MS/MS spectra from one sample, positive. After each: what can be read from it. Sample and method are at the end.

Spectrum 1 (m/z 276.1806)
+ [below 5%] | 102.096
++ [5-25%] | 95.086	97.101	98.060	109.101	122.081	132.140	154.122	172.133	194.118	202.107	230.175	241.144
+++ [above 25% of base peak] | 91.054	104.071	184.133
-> Tentative composition C13H26NO5+. Estimated probability 0.74. tR 2.5 min.
Peak formulas, by exact mass: m/z 241.144 C13H21O4+; m/z 230.175 C12H24NO3+; m/z 202.107 C9H16NO4+; m/z 194.118 C11H16NO2+; m/z 184.133 C10H18NO2+; m/z 172.133 C9H18NO2+; m/z 154.122 C9H16NO+; m/z 122.081 C4H12NO3+; m/z 109.101 C8H13+; m/z 104.071 C4H10NO2+; m/z 98.060 C5H8NO+; m/z 97.101 C7H13+; m/z 95.086 C7H11+; m/z 91.054 C7H7+

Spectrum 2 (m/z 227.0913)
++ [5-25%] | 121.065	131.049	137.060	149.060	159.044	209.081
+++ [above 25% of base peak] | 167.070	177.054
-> Likely formula C11H14O5 ([M+H]+, ion C11H15O5+). Estimated probability 0.98. tR 2.5 min.
Peak formulas, by exact mass: m/z 209.081 C11H13O4+; m/z 177.054 C10H9O3+; m/z 167.070 C9H11O3+; m/z 159.044 C10H7O2+; m/z 149.060 C9H9O2+; m/z 137.060 C8H9O2+; m/z 131.049 C9H7O+; m/z 121.065 C8H9O+

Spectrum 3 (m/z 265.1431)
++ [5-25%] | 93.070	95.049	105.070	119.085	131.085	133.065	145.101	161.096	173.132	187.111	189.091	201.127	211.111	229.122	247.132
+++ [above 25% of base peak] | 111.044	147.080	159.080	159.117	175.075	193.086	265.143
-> The ion is C15H21O4+. Estimated probability 1.00. tR 2.5 min.
Peak formulas, by exact mass: m/z 265.143 C15H21O4+ precursor; m/z 247.132 C15H19O3+; m/z 229.122 C15H17O2+; m/z 211.111 C15H15O+; m/z 201.127 C14H17O+; m/z 193.086 C11H13O3+; m/z 189.091 C12H13O2+; m/z 187.111 C13H15O+; m/z 175.075 C11H11O2+; m/z 173.132 C13H17+; m/z 161.096 C11H13O+; m/z 159.117 C12H15+; m/z 159.080 C11H11O+; m/z 147.080 C10H11O+; m/z 145.101 C11H13+; m/z 133.065 C9H9O+; m/z 131.085 C10H11+; m/z 119.085 C9H11+; m/z 111.044 C6H7O2+; m/z 105.070 C8H9+; m/z 95.049 C6H7O+; m/z 93.070 C7H9+

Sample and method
Organism listed for the study: Homo sapiens
Mass spectrometer: Q Exactive
Study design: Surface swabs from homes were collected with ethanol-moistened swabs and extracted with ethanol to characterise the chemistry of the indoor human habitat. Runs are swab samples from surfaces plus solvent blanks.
Material: surface swab
Extract: ethanol
Setting: house
Data set: Homechem LCMS data
